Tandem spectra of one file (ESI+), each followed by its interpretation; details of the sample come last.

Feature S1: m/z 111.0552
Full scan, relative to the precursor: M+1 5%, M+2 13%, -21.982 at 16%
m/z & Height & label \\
111.0554 & 999 & C5H7N2O+ (precursor) \\
83.0604 & 222 & C4H7N2+ \\
93.0448 & 130 & C5H5N2+ \\
69.0447 & 97 & C3H5N2+ \\
70.0651 & 82 &  \\
56.0495 & 68 & C3H6N+ \\
94.0287 & 59 & C5H4NO+ \\
82.0526 & 45 &  \\
70.0287 & 39 & C3H4NO+ \\
55.0542 & 37 & C4H7+ \\
68.0495 & 34 & C4H6N+ \\
ID: Ion C5H7N2O+, likely [M+H]+ of C5H6N2O; structure open. Estimated probability 0.97. It comes off at 11.9 min. CE 35.
Chance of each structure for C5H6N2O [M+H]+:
  1-(1H-imidazol-5-yl)ethanone, CC(=O)c1cnc[nH]1 6%
  4-methylpyrimidin-2-ol, Cc1ccnc(=O)[nH]1 4%
  4-amino-1H-pyridin-2-one, Nc1cc[nH]c(=O)c1 3%
  1,2-diazabicyclo[3.2.0]hept-3-en-6-one, O=C1CN2NC=CC12 3%
  not listed 84%

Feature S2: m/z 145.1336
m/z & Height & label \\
145.1337 & 999 & C7H17N2O+ (precursor) \\
88.0756 & 300 & C4H10NO+ \\
117.1022 & 289 & C5H13N2O+ \\
127.0866 & 242 &  \\
70.0650 & 226 & C4H8N+ \\
58.0651 & 221 & C3H8N+ \\
99.0916 & 210 & C5H11N2+ \\
121.9662 & 148 &  \\
62.9290 & 128 &  \\
143.1180 & 94 &  \\
100.0756 & 91 & C5H10NO+ \\
74.0600 & 79 & C3H8NO+ \\
86.0600 & 75 & C4H8NO+ \\
56.0494 & 71 & C3H6N+ \\
84.0807 & 56 & C5H10N+ \\
103.9556 & 51 &  \\
98.0838 & 39 &  \\
72.0443 & 30 & C3H6NO+ \\
101.1073 & 26 & C5H13N2+ \\
85.0759 & 25 & C4H9N2+ \\
72.0807 & 18 & C4H10N+ \\
93.0366 & 17 &  \\
128.0708 & 15 &  \\
127.1228 & 14 & C7H15N2+ \\
87.0917 & 13 & C4H11N2+ \\
ID: Ion C7H17N2O+, likely [M+H]+ of C7H16N2O; structure open. Estimated probability 0.99. It comes off at 11.9 min. CE 35.
Chance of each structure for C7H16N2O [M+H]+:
  2-(4-methylpiperazin-1-yl)ethanol, CN1CCN(CCO)CC1 50%
  2-(1,4-diazepan-1-yl)ethanol, OCCN1CCCNCC1 9%
  not listed 41%

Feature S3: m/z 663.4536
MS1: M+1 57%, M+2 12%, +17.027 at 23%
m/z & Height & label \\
495.2666 & 999 & C30H40O4P+ \\
607.3919 & 606 & C38H56O4P+ \\
439.2039 & 577 & C26H32O4P+ \\
663.4547 & 529 & C42H64O4P+ (precursor) \\
551.3294 & 407 & C34H48O4P+ \\
383.1413 & 373 & C22H24O4P+ \\
327.0787 & 228 &  \\
ID: C42H63O4P, seen as [M+H]+. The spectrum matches Tris(2,4-di-tert-butylphenyl)phosphate, CC(C)(C)c1ccc(OP(=O)(Oc2ccc(C(C)(C)C)cc2C(C)(C)C)Oc2ccc(C(C)(C)C)cc2C(C)(C)C)c(C(C)(C)C)c1 (MSI level 2). Isomers are not excluded. Belongs to Organic acids and derivatives / Organic phosphoric acids and derivatives. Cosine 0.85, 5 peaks. It comes off at 12.0 min. CE 35.

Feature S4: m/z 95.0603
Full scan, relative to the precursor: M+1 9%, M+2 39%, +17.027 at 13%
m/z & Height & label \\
95.0603 & 999 & C5H7N2+ (precursor) \\
54.0338 & 168 & C3H4N+ \\
77.9919 & 144 &  \\
67.0541 & 137 &  \\
68.0494 & 120 & C4H6N+ \\
55.0542 & 78 & C4H7+ \\
78.0338 & 75 & C5H4N+ \\
56.0438 & 29 &  \\
ID: The ion is C5H7N2+. Estimated probability 1.00. It comes off at 12.0 min. CE 35.

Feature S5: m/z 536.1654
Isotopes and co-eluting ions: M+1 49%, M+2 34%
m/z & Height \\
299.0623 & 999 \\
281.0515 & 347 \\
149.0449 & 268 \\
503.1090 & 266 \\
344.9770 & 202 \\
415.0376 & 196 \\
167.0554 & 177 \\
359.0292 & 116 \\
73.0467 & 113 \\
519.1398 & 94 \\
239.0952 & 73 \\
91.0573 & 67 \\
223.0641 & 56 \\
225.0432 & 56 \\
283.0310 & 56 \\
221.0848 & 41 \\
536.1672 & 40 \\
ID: Not annotated. It comes off at 12.0 min. CE 35.

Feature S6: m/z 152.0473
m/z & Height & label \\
152.0476 & 999 & C6H11KNO+ (precursor) \\
58.0651 & 545 & C3H8N+ \\
59.0729 & 508 &  \\
124.0758 & 167 &  \\
106.0651 & 122 &  \\
134.0601 & 88 &  \\
107.0730 & 61 &  \\
134.0965 & 60 &  \\
107.0605 & 45 &  \\
108.0807 & 41 &  \\
110.0714 & 30 &  \\
79.0542 & 29 & C6H7+ \\
91.0541 & 25 &  \\
124.0875 & 24 &  \\
110.0602 & 21 &  \\
125.0710 & 20 &  \\
111.0555 & 20 &  \\
116.0633 & 19 &  \\
88.9061 & 19 &  \\
53.0651 & 17 &  \\
ID: The ion is C6H11KNO+. Another ion of the same compound would help confirm this. Estimated probability 0.97. It comes off at 12.0 min. CE 35.

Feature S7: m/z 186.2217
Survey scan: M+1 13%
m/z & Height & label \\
186.2219 & 999 & C12H28N+ (precursor) \\
130.1591 & 211 & C8H20N+ \\
57.0698 & 77 & C4H9+ \\
74.0964 & 39 & C4H12N+ \\
128.1434 & 13 & C8H18N+ \\
86.0963 & 6 & C5H12N+ \\
ID: [M+H]+, C12H27N, CCCCN(CCCC)CCCC, Tributylamine [level 2] Stereochemistry is not determined. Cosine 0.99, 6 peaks. It comes off at 12.0 min. CE 35.

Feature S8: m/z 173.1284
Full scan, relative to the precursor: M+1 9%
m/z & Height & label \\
173.1286 & 999 & C8H17N2O2+ (precursor) \\
87.0440 & 608 & C4H7O2+ \\
131.1179 & 607 & C6H15N2O+ \\
130.0863 & 501 & C6H12NO2+ \\
112.0756 & 324 & C6H10NO+ \\
113.1073 & 316 & C6H13N2+ \\
88.0756 & 211 & C4H10NO+ \\
70.0650 & 139 & C4H8N+ \\
84.0807 & 123 & C5H10N+ \\
56.0495 & 59 & C3H6N+ \\
127.0867 & 54 & C6H11N2O+ \\
145.1340 & 51 & C7H17N2O+ \\
86.0600 & 45 & C4H8NO+ \\
58.0652 & 40 & C3H8N+ \\
171.0456 & 37 &  \\
84.0682 & 33 &  \\
100.0756 & 32 & C5H10NO+ \\
118.9332 & 32 &  \\
131.0858 & 31 &  \\
70.0669 & 25 &  \\
ID: The ion is C8H17N2O2+. Estimated probability 1.00. It comes off at 12.0 min. CE 35.

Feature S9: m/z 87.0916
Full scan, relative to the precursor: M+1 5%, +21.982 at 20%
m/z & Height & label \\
87.0917 & 999 & C4H11N2+ (precursor) \\
70.0651 & 70 & C4H8N+ \\
59.0604 & 37 & C2H7N2+ \\
59.0026 & 15 &  \\
ID: The ion is C4H11N2+. Estimated probability 1.00. It comes off at 12.0 min. CE 35.
Chance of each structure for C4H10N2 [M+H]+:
  2-methylcyclopropane-1,1-diamine, CC1CC1(N)N 27%
  azetidin-1-ylmethanamine, NCN1CCC1 12%
  2-(methylideneamino)propan-1-amine, C=NC(C)CN 7%
  not listed 54%

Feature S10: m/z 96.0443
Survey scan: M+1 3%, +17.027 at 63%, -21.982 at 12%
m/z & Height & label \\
96.0443 & 999 & C5H6NO+ (precursor) \\
78.0337 & 44 & C5H4N+ \\
68.0494 & 41 & C4H6N+ \\
51.0229 & 11 & C4H3+ \\
69.0445 & 10 &  \\
50.9281 & 9 &  \\
65.0262 & 8 & C4H3N+• \\
ID: The ion is C5H6NO+. May be an in-source fragment. Estimated probability 1.00. It comes off at 12.0 min. CE 35.

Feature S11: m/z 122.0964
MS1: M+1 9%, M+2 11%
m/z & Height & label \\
122.0964 & 999 & C8H12N+ (precursor) \\
79.0541 & 67 & C6H7+ \\
107.0729 & 32 & C7H9N+• \\
106.0650 & 21 & C7H8N+ \\
81.0698 & 20 & C6H9+ \\
95.0490 & 14 &  \\
53.0385 & 13 & C4H5+ \\
105.0447 & 6 &  \\
94.0651 & 6 & C6H8N+ \\
ID: Ion C8H12N+, likely [M+H]+ of C8H11N; structure open. Class: Pyridines and derivatives. Estimated probability 0.98. It comes off at 11.9 min. CE 35.
Chance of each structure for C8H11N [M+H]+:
  2,4,6-Trimethylpyridine, Cc1cc(C)nc(C)c1 41%
  2,3,6-trimethylpyridine, Cc1ccc(C)c(C)n1 6%
  not listed 53%

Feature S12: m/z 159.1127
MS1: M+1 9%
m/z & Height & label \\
131.1179 & 999 & C6H15N2O+ \\
159.1129 & 257 & C7H15N2O2+ (precursor) \\
88.0756 & 163 & C4H10NO+ \\
70.0650 & 93 & C4H8N+ \\
113.1073 & 44 & C6H13N2+ \\
98.0600 & 39 &  \\
84.0807 & 35 &  \\
ID: The ion is C7H15N2O2+. Class: Diazinanes. Estimated probability 1.00. It comes off at 12.0 min. CE 35.

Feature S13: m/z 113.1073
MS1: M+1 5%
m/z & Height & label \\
113.1072 & 999 & C6H13N2+ (precursor) \\
84.0807 & 39 & C5H10N+ \\
56.0494 & 32 & C3H6N+ \\
70.0650 & 28 & C4H8N+ \\
69.0446 & 27 &  \\
84.0681 & 14 &  \\
58.0651 & 11 & C3H8N+ \\
85.0760 & 8 &  \\
68.0495 & 7 &  \\
71.0603 & 6 &  \\
ID: Tentative: 1,4-Diazabicyclo[2.2.2]octane (C6H12N2, [M+H]+), N12CCN(CC1)CC2, or a close isomer. Belongs to Organoheterocyclic compounds > Diazinanes. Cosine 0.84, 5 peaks. May be an in-source fragment of S8. It comes off at 12.0 min. CE 35.

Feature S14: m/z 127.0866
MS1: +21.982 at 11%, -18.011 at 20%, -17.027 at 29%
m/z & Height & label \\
127.0866 & 999 & C6H11N2O+ (precursor) \\
56.0494 & 158 & C3H6N+ \\
98.0601 & 59 & C5H8NO+ \\
70.0650 & 56 & C4H8N+ \\
86.0600 & 51 & C4H8NO+ \\
99.0917 & 34 & C5H11N2+ \\
97.0761 & 32 & C5H9N2+ \\
83.0605 & 28 & C4H7N2+ \\
100.0756 & 27 & C5H10NO+ \\
82.0651 & 26 & C5H8N+ \\
85.0761 & 25 & C4H9N2+ \\
58.0652 & 24 & C3H8N+ \\
84.0444 & 21 & C4H6NO+ \\
109.0763 & 18 & C6H9N2+ \\
81.0448 & 18 & C4H5N2+ \\
110.0599 & 15 & C6H8NO+ \\
117.0469 & 15 &  \\
53.0604 & 15 &  \\
ID: The ion is C6H11N2O+. May be an in-source fragment. Estimated probability 1.00. It comes off at 12.0 min. CE 35.

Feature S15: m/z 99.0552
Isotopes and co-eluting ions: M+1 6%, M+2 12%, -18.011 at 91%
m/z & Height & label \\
99.0552 & 999 & C4H7N2O+ (precursor) \\
71.0602 & 347 & C3H7N2+ \\
56.0495 & 115 & C3H6N+ \\
70.0651 & 104 &  \\
81.0447 & 97 & C4H5N2+ \\
58.0288 & 75 & C2H4NO+ \\
54.0338 & 60 & C3H4N+ \\
89.8852 & 56 &  \\
55.0179 & 51 & C3H3O+ \\
81.9525 & 48 &  \\
69.1003 & 46 &  \\
82.8747 & 45 &  \\
ID: Ion C4H7N2O+, likely [M+H]+ of C4H6N2O; structure open. Estimated probability 0.95. It comes off at 12.0 min. CE 35.

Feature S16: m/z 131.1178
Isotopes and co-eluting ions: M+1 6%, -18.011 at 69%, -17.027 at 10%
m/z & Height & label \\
131.1180 & 999 & C6H15N2O+ (precursor) \\
88.0757 & 177 & C4H10NO+ \\
70.0651 & 101 & C4H8N+ \\
84.0808 & 49 & C5H10N+ \\
56.0495 & 36 & C3H6N+ \\
129.1024 & 30 &  \\
113.1074 & 28 & C6H13N2+ \\
85.0761 & 19 &  \\
84.0682 & 19 &  \\
87.0917 & 18 &  \\
86.0601 & 16 &  \\
58.0651 & 16 & C3H8N+ \\
113.0710 & 12 &  \\
72.0808 & 9 &  \\
72.0444 & 8 &  \\
74.0600 & 8 &  \\
86.0839 & 6 &  \\
68.0495 & 5 &  \\
ID: Tentative: 1-Piperazineethanol (C6H14N2O, [M+H]+), OCCN1CCNCC1, or a close isomer. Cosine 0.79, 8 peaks. Co-elutes with S12, which gives this ion as a fragment: possibly formed in the source. It comes off at 11.9 min. CE 35.

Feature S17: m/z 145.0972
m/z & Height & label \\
88.0756 & 999 & C4H10NO+ \\
117.1022 & 894 & C5H13N2O+ \\
99.0916 & 819 & C5H11N2+ \\
127.0866 & 726 & C6H11N2O+ \\
70.0650 & 701 & C4H8N+ \\
58.0651 & 666 & C3H8N+ \\
121.9662 & 634 &  \\
145.0973 & 565 & C6H13N2O2+ (precursor) \\
62.9290 & 392 &  \\
100.0757 & 272 & C5H10NO+ \\
74.0600 & 251 & C3H8NO+ \\
143.1181 & 222 &  \\
103.9556 & 206 &  \\
56.0494 & 199 & C3H6N+ \\
86.0600 & 185 & C4H8NO+ \\
98.0838 & 99 &  \\
85.0761 & 97 & C4H9N2+ \\
84.0808 & 91 & C5H10N+ \\
72.0443 & 77 & C3H6NO+ \\
72.0807 & 69 & C4H10N+ \\
117.0698 & 64 &  \\
91.0540 & 58 &  \\
84.0611 & 51 &  \\
101.1073 & 49 & C5H13N2+ \\
66.0003 & 41 &  \\
ID: Ion C6H13N2O2+, likely [M+H]+ of C6H12N2O2; structure open. Class: Carboxylic acids and derivatives. Estimated probability 0.97. It comes off at 12.0 min. CE 35.
Chance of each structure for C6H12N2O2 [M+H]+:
  1-(2-hydroxyethyl)piperazin-2-one, O=C1CNCCN1CCO 34%
  4-(2-hydroxyethyl)piperazin-2-one, O=C1CN(CCO)CCN1 10%
  not listed 56%

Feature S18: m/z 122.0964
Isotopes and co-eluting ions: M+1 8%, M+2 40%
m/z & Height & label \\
122.0965 & 999 & C8H12N+ (precursor) \\
79.0542 & 72 & C6H7+ \\
107.0729 & 36 & C7H9N+• \\
106.0651 & 25 & C7H8N+ \\
81.0698 & 16 & C6H9+ \\
53.0386 & 15 & C4H5+ \\
95.0490 & 12 &  \\
81.0446 & 7 &  \\
ID: Ion C8H12N+, likely [M+H]+ of C8H11N; structure open. Class: Pyridines and derivatives. Estimated probability 0.99. It comes off at 12.0 min. CE 35.
Chance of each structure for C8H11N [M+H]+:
  2,4,6-Trimethylpyridine, Cc1cc(C)nc(C)c1 41%
  2,3,6-trimethylpyridine, Cc1ccc(C)c(C)n1 6%
  not listed 53%

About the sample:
Organism or sample type: Homo sapiens
Mass spectrometer: Thermo Orbitrap Fusion Lumos Tribrid
Clinical group: leukemia
Method: HILIC positive mode
Material: pre-infusion CD19 CAR-T cells
Sample: outcome: Long term responders; sample source: CAR-T cells
Study: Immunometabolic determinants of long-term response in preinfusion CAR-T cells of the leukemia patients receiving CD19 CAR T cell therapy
